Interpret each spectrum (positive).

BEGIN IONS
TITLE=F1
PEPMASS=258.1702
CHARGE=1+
81.071 2
93.070 4
95.086 6 C7H11+ (C6H13NO4 lost)
107.086 4
119.086 2
121.101 4
135.117 18 C10H15+ (C3H9NO4 lost)
145.101 8 C11H13+ (C2H11NO4 lost)
163.112 33 C11H15O+ (C2H9NO3 lost)
181.122 8 C11H17O2+ (C2H7NO2 lost)
209.117 5 C12H17O3+ (CH7NO lost)
227.128 100 C12H19O4+ (CH5N lost)
241.143 8 C13H21O4+ (NH3 lost)
END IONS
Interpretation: The ion is C13H24NO4+. Retention time: 7.1 min.

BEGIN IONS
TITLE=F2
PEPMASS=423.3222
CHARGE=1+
79.055 6 C6H7+
81.071 15 C6H9+
91.055 9 C7H7+
93.070 8 C7H9+
95.086 13 C7H11+
96.045 6 C5H6NO+
98.061 8 C5H8NO+
105.070 7 C8H9+
107.050 7 C7H7O+
107.086 5 C8H11+
109.102 7 C8H13+
114.092 66 C6H12NO+
115.087 32 C5H11N2O+
117.070 7 C9H9+
119.086 7 C9H11+
121.102 7 C9H13+
131.086 13 C10H11+
131.118 53 C6H15N2O+
133.101 5 C10H13+
145.101 9 C11H13+
147.080 8 C10H11O+
157.097 36 C7H13N2O2+
159.117 7 C12H15+
173.096 8 C12H13O+
173.133 5 C13H17+
187.112 10 C13H15O+
229.195 20 C17H25+ (C7H18N2O4 lost)
237.160 6 C13H21N2O2+ (C11H22O2 lost)
247.206 9 C17H27O+ (C7H16N2O3 lost)
257.190 60
328.263 7 C22H34NO+ (C2H9NO3 lost)
370.246 6
387.301 33 C24H39N2O2+ (2 H2O lost)
388.257 7
405.312 96 C24H41N2O3+ (H2O lost)
423.321 100 C24H43N2O4+ precursor
END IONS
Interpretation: C24H43N2O4+; most likely C24H42N2O4 as [M+H]+. No structure assigned. Retention time: 7.1 min.

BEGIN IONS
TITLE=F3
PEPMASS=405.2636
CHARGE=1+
81.071 26 C6H9+
93.070 26 C7H9+
95.050 16 C6H7O+
95.086 34 C7H11+
105.070 93 C8H9+
107.086 38 C8H11+
109.102 23 C8H13+
119.086 24 C9H11+
121.101 27 C9H13+
131.086 20 C10H11+
133.101 30 C10H13+
135.117 28 C10H15+
145.101 41 C11H13+
147.117 34 C11H15+
149.133 17 C11H17+
157.101 20 C12H13+
159.117 32 C12H15+
161.133 17 C12H17+
163.112 18 C11H15O+
171.117 16 C13H15+
173.096 17 C12H13O+
173.132 15 C13H17+
175.112 20 C12H15O+
177.127 19 C12H17O+
185.133 19 C14H17+
195.138 17 C12H19O2+
199.148 21 C15H19+
263.201 22 C17H27O2+ (C7H10O3 lost)
305.227 20 C23H29+ (CH8O5 lost)
323.237 36 C23H31O+ (CH6O4 lost)
333.221 25 C24H29O+ (H8O4 lost)
341.247 99 C23H33O2+ (CH2O2 + H2O lost)
351.232 64 C24H31O2+ (3 H2O lost)
359.258 36 C23H35O3+ (CH2O2 lost)
369.242 85 C24H33O3+ (2 H2O lost)
387.253 100 C24H35O4+ (H2O lost)
END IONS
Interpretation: C24H37O5+; most likely C24H36O5 as [M+H]+. No structure assigned. Likely class: Steroids and steroid derivatives. Retention time: 7.1 min.
Candidates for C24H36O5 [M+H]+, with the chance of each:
6,7-diketolithocholic acid, CC(CCC(=O)O)C1CCC2C3C(=O)C(=O)C4CC(O)CCC4(C)C3CCC12C: 0.05
CC(CCC(=O)O)C1CCC2C3CCC4CC(O)C(=O)C(=O)C4(C)C3CCC12C: 0.04
2beta,3beta-Dihydroxy-6-oxo-5alpha-chol-7-en-24-oic acid, CC(CCC(=O)O)C1CCC2C3=CC(=O)C4CC(O)C(O)CC4(C)C3CCC21C: 0.04
something else: 0.87

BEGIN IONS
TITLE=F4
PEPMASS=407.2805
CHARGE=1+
81.071 12 C6H9+
83.086 8 C6H11+
93.070 11 C7H9+
95.086 16 C7H11+
105.070 9 C8H9+
107.086 10 C8H11+
109.102 20 C8H13+
119.086 10 C9H11+
121.102 8 C9H13+
125.060 14 C7H9O2+
125.096 11 C8H13O+
131.086 45 C10H11+
133.101 8 C10H13+
135.117 8 C10H15+
139.112 10 C9H15O+
141.091 43 C8H13O2+
145.101 16 C11H13+
155.107 13 C9H15O2+
157.101 18 C12H13+
159.117 9 C12H15+
173.117 19 C9H17O3+
213.164 60 C16H21+ (C8H18O5 lost)
215.179 7 C16H23+ (C8H16O5 lost)
229.195 12 C17H25+ (C7H14O5 lost)
247.206 8 C17H27O+ (C7H12O4 lost)
275.201 9 C18H27O2+ (C6H12O3 lost)
277.217 12 C18H29O2+ (C6H10O3 lost)
293.211 8 C18H29O3+ (C6H10O2 lost)
295.227 15 C18H31O3+ (C6H8O2 lost)
307.238 8
325.254 8 C23H33O+ (CH6O4 lost)
335.237 44 C24H31O+ (H8O4 lost)
343.264 9 C23H35O2+ (CH2O2 + H2O lost)
353.248 100 C24H33O2+ (3 H2O lost)
371.259 62 C24H35O3+ (2 H2O lost)
389.270 21 C24H37O4+ (H2O lost)
END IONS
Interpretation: The ion is C24H39O5+. Likely class: Steroids and steroid derivatives. Retention time: 7.2 min.

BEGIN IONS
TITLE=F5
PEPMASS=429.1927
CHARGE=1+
81.071 11 C6H9+
83.086 5 C6H11+
93.071 9 C7H9+
95.050 5 C6H7O+
95.086 15 C7H11+
105.070 9 C8H9+
107.086 11 C8H11+
109.102 8 C8H13+
119.086 6 C9H11+
121.101 8 C9H13+
125.097 5 C8H13O+
131.086 5 C10H11+
133.101 7 C10H13+
135.117 8 C10H15+
145.101 9 C11H13+
147.117 12 C11H15+
151.112 4 C10H15O+
157.102 5 C12H13+
159.117 11 C12H15+
161.133 7 C12H17+
163.112 5 C11H15O+
173.133 8 C13H17+
185.133 7 C14H17+
187.148 6 C14H19+
209.115 11 C10H18NaO3+
223.131 68 C11H20NaO3+
253.196 7 C14H30NaS+ (C5H4O7 lost)
281.226 8
300.269 5
329.209 21
331.225 29 C19H32NaO3+ (H2O4S lost)
347.220 100 C19H32NaO4+ (H2O3S lost)
349.235 81 C19H34NaO4+ (SO3 lost)
365.231 9 C19H34NaO5+ (O2S lost)
411.291 13
429.197 14 C19H34NaO7S+ precursor
END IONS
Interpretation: C19H34NaO7S+; most likely C19H34O7S as [M+Na]+. No structure assigned. Retention time: 7.2 min.

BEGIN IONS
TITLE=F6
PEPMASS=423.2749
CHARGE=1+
81.071 7 C6H9+
93.070 13 C7H9+
95.086 13 C7H11+
105.070 7 C8H9+
107.086 8 C8H11+
109.102 5 C8H13+
119.086 5 C9H11+
121.102 7 C9H13+
131.086 5 C10H11+
133.101 7 C10H13+
135.117 7 C10H15+
145.101 10 C11H13+
147.117 8 C11H15+
149.133 4 C11H17+
157.101 4 C12H13+
159.117 8 C12H15+
161.133 4 C12H17+
163.112 4
171.117 3 C13H15+
177.128 3
185.133 5 C14H17+
195.138 3 C12H19O2+
199.148 6 C15H19+
201.164 3 C15H21+
213.164 4 C16H21+
235.170 4
305.226 7
323.237 14
333.221 7
341.248 27 C23H33O2+ (CH6O4 lost)
351.232 16 C24H31O2+ (H8O4 lost)
359.259 5 C23H35O3+ (CH2O2 + H2O lost)
369.243 10 C24H33O3+ (3 H2O lost)
387.254 7 C24H35O4+ (2 H2O lost)
405.264 100 C24H37O5+ (H2O lost)
423.274 8 C24H39O6+ precursor
END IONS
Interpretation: Level 3: related to the [M+H]+ ion of 12-Ketolithocholic acid, CC(CCC(=O)O)C1CCC2C3CCC4CC(O)CCC4(C)C3CC(=O)C12C, with +O2 (+31.9898 Da). (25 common, 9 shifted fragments) Ion C24H39O6+, neutral C24H38O6. The scaffold is a hypothesis. Retention time: 7.2 min.

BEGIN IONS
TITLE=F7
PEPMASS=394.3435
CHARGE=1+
100.076 75 C5H10NO+
171.149 3
278.248 12 C18H32NO+ (C5H12N2O lost)
281.136 3
376.331 2
377.317 5 C23H41N2O2+ (NH3 lost)
394.343 100 C23H44N3O2+ precursor
END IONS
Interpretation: C23H44N3O2+; most likely C23H43N3O2 as [M+H]+. No structure assigned. Retention time: 7.3 min.
Candidates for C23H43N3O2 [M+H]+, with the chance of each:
CCCCCC=CCC=CCCCC(=O)NCCCCNCCCNC(C)=O (in silico): 0.15
something else: 0.85

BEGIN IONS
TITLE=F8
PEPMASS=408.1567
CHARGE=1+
81.071 5 C6H9+
84.081 3
93.071 3
95.086 5 C7H11+
107.086 3
109.102 4
112.051 2
121.102 3
125.096 3
133.101 3
135.117 4
145.101 2
147.117 2
149.133 2
151.112 2
161.132 2
189.112 2
203.128 3
206.084 4
259.206 2
263.082 100 C16H11N2O2+ (C6H11NO3 lost)
277.216 12
281.092 52 C16H13N2O3+ (C6H9NO2 lost)
291.232 3
309.087 82 C17H13N2O4+ (C5H9NO lost)
309.241 3
336.240 6
354.251 13
355.263 2
362.150 17 C21H20N3O3+ (CH2O2 lost)
362.306 7
372.260 6
376.249 7
390.146 6 C22H20N3O4+ (H2O lost)
390.272 3
408.156 58 C22H22N3O5+ precursor
END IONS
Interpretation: C22H22N3O5+; most likely C22H21N3O5 as [M+H]+. No structure assigned. Retention time: 7.3 min.
Candidates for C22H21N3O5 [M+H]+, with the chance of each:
CC(C)C(NC(=O)c1cc2c([nH]c3ccccc32)c(-c2ccc(CO)o2)n1)C(=O)O (in silico): 0.23
something else: 0.77

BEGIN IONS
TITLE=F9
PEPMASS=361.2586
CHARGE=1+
79.055 7 C6H7+
81.071 24 C6H9+
91.055 7 C7H7+
93.070 12 C7H9+
95.086 21 C7H11+
97.102 6 C7H13+
105.070 6 C8H9+
107.086 13 C8H11+
109.102 19 C8H13+
119.086 8 C9H11+
121.101 22 C9H13+
123.117 8 C9H15+
131.086 10 C10H11+
133.101 16 C10H13+
135.117 10 C10H15+
139.112 8 C9H15O+
145.101 12 C11H13+
147.117 14 C11H15+
149.096 13 C10H13O+
153.091 13 C9H13O2+
159.117 10 C12H15+
167.107 13 C10H15O2+ (C9H22O4 lost)
171.117 6 C13H15+ (C6H22O6 lost)
173.118 7 C9H17O3+ (C10H20O3 lost)
173.133 8 C13H17+ (C6H20O6 lost)
217.143 7 C11H21O4+ (C8H16O2 lost)
229.195 9 C17H25+ (C2H12O6 lost)
239.180 12
247.206 11 C17H27O+ (C2H10O5 lost)
257.190 21 C18H25O+ (CH12O5 lost)
265.216 11 C17H29O2+ (C2H8O4 lost)
275.201 97 C18H27O2+ (CH10O4 lost)
289.216 13 C19H29O2+ (H8O4 lost)
293.211 100 C18H29O3+ (CH8O3 lost)
307.227 20 C19H31O3+ (3 H2O lost)
325.237 14 C19H33O4+ (2 H2O lost)
END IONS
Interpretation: C19H37O6+; most likely C19H36O6 as [M+H]+. No structure assigned. Likely class: Fatty Acyls. Retention time: 7.3 min.

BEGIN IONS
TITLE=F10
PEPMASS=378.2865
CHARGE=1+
81.071 15 C6H9+
91.055 5 C7H7+
93.070 7 C7H9+
95.086 13 C7H11+
107.086 8 C8H11+
109.102 12 C8H13+
119.086 6 C9H11+
121.101 15 C9H13+
131.086 7 C10H11+
133.101 12 C10H13+
135.117 7 C10H15+
139.112 7 C9H15O+
145.101 8 C11H13+
147.117 10 C11H15+
149.096 9 C10H13O+
153.091 11 C9H13O2+
159.117 7 C12H15+
167.107 10 C10H15O2+
173.117 7
173.132 7 C13H17+
177.127 5 C12H17O+
203.128 6 C10H19O4+ (C9H21NO2 lost)
217.143 7 C11H21O4+ (C8H19NO2 lost)
229.195 8 C17H25+ (C2H15NO6 lost)
239.179 10
247.206 9 C17H27O+ (C2H13NO5 lost)
257.190 18
265.216 10 C17H29O2+ (C2H11NO4 lost)
275.201 88 C18H27O2+ (CH13NO4 lost)
279.232 6 C18H31O2+ (CH9NO4 lost)
289.216 13 C19H29O2+ (H11NO4 lost)
293.211 100 C18H29O3+ (CH11NO3 lost)
307.227 26 C19H31O3+ (H9NO3 lost)
311.222 7 C18H31O4+ (CH9NO2 lost)
325.237 37 C19H33O4+ (2 H2O + NH3 lost)
343.248 6 C19H35O5+ (H2O + NH3 lost)
END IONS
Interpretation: C19H40NO6+; most likely C19H36O6 as [M+NH4]+. No structure assigned. Likely class: Fatty Acyls. Retention time: 7.3 min.

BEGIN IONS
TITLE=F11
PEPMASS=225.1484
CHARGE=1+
79.055 6 C6H7+ (C7H14O3 lost)
81.034 3
81.071 11 C6H9+ (C7H12O3 lost)
83.050 2
83.086 3
91.055 16 C7H7+ (C6H14O3 lost)
93.071 6 C7H9+ (C6H12O3 lost)
95.050 5 C6H7O+ (C7H14O2 lost)
95.086 3
97.065 15 C6H9O+ (C7H12O2 lost)
99.081 3
105.070 13 C8H9+ (C5H12O3 lost)
107.086 7 C8H11+ (C5H10O3 lost)
109.065 8 C7H9O+ (C6H12O2 lost)
111.045 6 C6H7O2+ (C7H14O lost)
113.060 2
119.086 20 C9H11+ (C4H10O3 lost)
121.102 3
123.081 2
129.070 5 C10H9+ (C3H12O3 lost)
131.086 6 C10H11+ (C3H10O3 lost)
133.101 18 C10H13+ (C3H8O3 lost)
147.117 100 C11H15+ (C2H6O3 lost)
149.096 5 C10H13O+ (C3H8O2 lost)
157.101 34 C12H13+ (CH8O3 lost)
165.128 28 C11H17O+ (C2H4O2 lost)
175.112 58 C12H15O+ (CH6O2 lost)
193.123 56 C12H17O2+ (CH4O lost)
211.133 15 C12H19O3+ (CH2 lost)
225.148 10 C13H21O3+ precursor
END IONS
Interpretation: C13H21O3+; most likely C13H20O3 as [M+H]+. No structure assigned. Retention time: 7.3 min.
Candidates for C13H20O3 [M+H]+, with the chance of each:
Methyl jasmonate, CCC=CCC1C(=O)CCC1CC(=O)OC: 0.13
methyl 7-(5-oxocyclopenten-1-yl)heptanoate, COC(=O)CCCCCCC1=CCCC1=O: 0.07
something else: 0.80

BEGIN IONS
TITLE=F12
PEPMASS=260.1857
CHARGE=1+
81.071 6 C6H9+ (C7H17NO4 lost)
91.055 3
105.070 5 C8H9+ (C5H17NO4 lost)
107.086 2
119.086 4
121.101 3
123.117 6 C9H15+ (C4H11NO4 lost)
147.117 36 C11H15+ (C2H11NO4 lost)
157.101 5 C12H13+ (CH13NO4 lost)
165.127 20 C11H17O+ (C2H9NO3 lost)
175.112 9 C12H15O+ (CH11NO3 lost)
193.122 9 C12H17O2+ (CH9NO2 lost)
211.133 7 C12H19O3+ (CH7NO lost)
229.143 100 C12H21O4+ (CH5N lost)
243.159 9 C13H23O4+ (NH3 lost)
END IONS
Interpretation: The ion is C13H26NO4+. Retention time: 7.3 min.

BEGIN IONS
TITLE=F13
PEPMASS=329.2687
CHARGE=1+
79.055 6 C6H7+
81.071 36 C6H9+
83.086 6 C6H11+
85.065 4
91.055 4 C7H7+
93.070 11 C7H9+
95.086 43 C7H11+
97.102 7 C7H13+
105.070 5 C8H9+
107.086 12 C8H11+
109.102 30 C8H13+
119.086 6 C9H11+
121.102 16 C9H13+
123.117 17 C9H15+
131.086 5 C10H11+ (C9H26O4 lost)
133.101 7 C10H13+ (C9H24O4 lost)
135.117 14 C10H15+ (C9H22O4 lost)
137.133 8 C10H17+ (C9H20O4 lost)
139.112 3
145.101 5 C11H13+ (C8H24O4 lost)
147.117 10 C11H15+ (C8H22O4 lost)
149.133 7 C11H17+ (C8H20O4 lost)
151.148 3
159.117 4 C12H15+ (C7H22O4 lost)
161.133 10 C12H17+ (C7H20O4 lost)
163.148 4
165.127 4
173.132 7 C13H17+ (C6H20O4 lost)
179.143 4
187.148 5
209.154 3
223.169 3
243.211 13 C18H27+ (CH10O4 lost)
261.221 29 C18H29O+ (CH8O3 lost)
279.232 100 C18H31O2+ (CH6O2 lost)
297.242 13 C18H33O3+ (CH4O lost)
END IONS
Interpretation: C19H37O4+; most likely C19H36O4 as [M+H]+. No structure assigned. Retention time: 7.4 min.

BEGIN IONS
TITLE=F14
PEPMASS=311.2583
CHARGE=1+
79.055 18 C6H7+
81.071 96 C6H9+
83.086 20 C6H11+
85.065 13 C5H9O+
91.055 11 C7H7+
93.070 27 C7H9+
95.086 100 C7H11+
97.065 10 C6H9O+
97.102 19 C7H13+
99.081 9 C6H11O+
105.070 14 C8H9+
107.086 22 C8H11+
109.102 59 C8H13+
119.086 17 C9H11+ (C10H24O3 lost)
121.102 36 C9H13+ (C10H22O3 lost)
123.117 28 C9H15+ (C10H20O3 lost)
125.096 12 C8H13O+ (C11H22O2 lost)
131.086 12 C10H11+ (C9H24O3 lost)
133.101 18 C10H13+ (C9H22O3 lost)
135.117 28 C10H15+ (C9H20O3 lost)
137.133 13 C10H17+ (C9H18O3 lost)
139.112 9 C9H15O+ (C10H20O2 lost)
145.101 10 C11H13+ (C8H22O3 lost)
147.117 21 C11H15+ (C8H20O3 lost)
149.133 12 C11H17+ (C8H18O3 lost)
159.117 10 C12H15+ (C7H20O3 lost)
161.133 21 C12H17+ (C7H18O3 lost)
165.128 10 C11H17O+ (C8H18O2 lost)
173.133 9
179.143 9 C12H19O+ (C7H16O2 lost)
243.211 14
261.222 29 C18H29O+ (CH6O2 lost)
275.201 15
279.232 41 C18H31O2+ (CH4O lost)
293.212 19
311.256 10 C19H35O3+ precursor
END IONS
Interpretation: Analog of FA 18:3 methyl ester; mass difference +18.0106, +H2O. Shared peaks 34, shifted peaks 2. Ion formula C19H35O3+. Probably water added: a hydrated form, or a less dehydrated ion of the same compound; the site is not known. The link is tentative. Retention time: 7.4 min.

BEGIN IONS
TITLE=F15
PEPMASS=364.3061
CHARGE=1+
79.055 4
81.071 30 C6H9+
83.086 5 C6H11+
93.070 6 C7H9+
95.086 33 C7H11+
97.102 5 C7H13+
105.070 4
107.086 7 C8H11+
109.102 24 C8H13+
119.086 5 C9H11+
121.102 12 C9H13+
123.117 15 C9H15+
131.086 3
133.101 6 C10H13+
135.117 10 C10H15+
137.133 8 C10H17+
145.101 4
147.117 8 C11H15+
149.133 5 C11H17+
151.112 3
159.117 4
161.133 8 C12H17+
163.148 3
165.128 4
173.133 5 C13H17+ (C6H25NO5 lost)
179.143 4
187.148 3
209.154 3
223.170 3
243.211 13
261.221 27 C18H29O+ (CH13NO4 lost)
279.232 100 C18H31O2+ (CH11NO3 lost)
293.247 3
297.242 26 C18H33O3+ (CH9NO2 lost)
311.258 7 C19H35O3+ (2 H2O + NH3 lost)
329.269 6 C19H37O4+ (H2O + NH3 lost)
END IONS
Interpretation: C19H42NO5+; most likely C19H38O5 as [M+NH4]+. No structure assigned. Likely class: Fatty Acyls. Retention time: 7.4 min.

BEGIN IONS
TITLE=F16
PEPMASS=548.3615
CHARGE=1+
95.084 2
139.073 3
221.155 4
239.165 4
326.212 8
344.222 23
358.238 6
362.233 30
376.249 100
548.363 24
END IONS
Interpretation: No annotation. Retention time: 7.4 min.

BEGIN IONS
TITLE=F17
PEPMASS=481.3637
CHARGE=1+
81.071 3 C6H9+
84.081 2
91.055 1
93.071 2
95.086 3 C7H11+
105.070 2
107.086 2
109.102 2
119.086 1
147.118 1
149.096 2 C10H13O+
223.145 3 C12H19N2O2+
317.179 3
335.190 7
347.232 2
353.200 2
365.244 5 C20H33N2O4+ (C7H16O lost)
431.327 2
445.345 7 C27H45N2O3+ (2 H2O lost)
463.354 58 C27H47N2O4+ (H2O lost)
481.365 100 C27H49N2O5+ precursor
END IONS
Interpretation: C27H49N2O5+ fits the precursor and fragments; [M+H]+ of C27H48N2O5. Structure not assigned. Retention time: 7.5 min.

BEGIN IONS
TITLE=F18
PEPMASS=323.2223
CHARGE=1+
79.055 11 C6H7+
81.071 13 C6H9+
83.086 7 C6H11+
93.070 17 C7H9+
95.086 12 C7H11+
97.102 11 C7H13+
99.081 10 C6H11O+
105.070 7 C8H9+
107.086 20 C8H11+
109.102 14 C8H13+
111.081 7 C7H11O+
119.086 6 C9H11+
121.102 7 C9H13+
123.081 6 C8H11O+
125.096 18 C8H13O+ (C11H18O3 lost)
131.086 5 C10H11+ (C9H20O4 lost)
133.101 5 C10H13+ (C9H18O4 lost)
135.081 14 C9H11O+ (C10H20O3 lost)
137.096 5 C9H13O+ (C10H18O3 lost)
145.102 5 C11H13+ (C8H18O4 lost)
151.112 11 C10H15O+ (C9H16O3 lost)
153.091 13 C9H13O2+ (C10H18O2 lost)
157.101 5 C12H13+ (C7H18O4 lost)
165.091 55 C10H13O2+ (C9H18O2 lost)
171.102 15 C9H15O3+ (C10H16O lost)
175.112 8 C12H15O+ (C7H16O3 lost)
177.127 9 C12H17O+ (C7H14O3 lost)
179.107 5 C11H15O2+ (C8H16O2 lost)
193.123 20 C12H17O2+ (C7H14O2 lost)
203.128 12 C10H19O4+ (C9H12 lost)
245.190 20 C17H25O+ (C2H6O3 lost)
263.201 10 C17H27O2+ (C2H4O2 lost)
273.185 17 C18H25O2+ (CH6O2 lost)
291.196 100 C18H27O3+ (CH4O lost)
305.211 7 C19H29O3+ (H2O lost)
323.221 20 C19H31O4+ precursor
END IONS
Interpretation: C19H31O4+; most likely C19H30O4 as [M+H]+. No structure assigned. Retention time: 7.5 min.

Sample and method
Organism: Mus musculus
Instrument: Q Exactive
Study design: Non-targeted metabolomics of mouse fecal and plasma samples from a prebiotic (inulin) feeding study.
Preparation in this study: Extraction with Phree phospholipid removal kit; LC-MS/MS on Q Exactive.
Extract: Phree phospholipid removal kit
Material: feces
Treatment: inulin prebiotic
Dataset: Plasma and Fecal Samples
Repository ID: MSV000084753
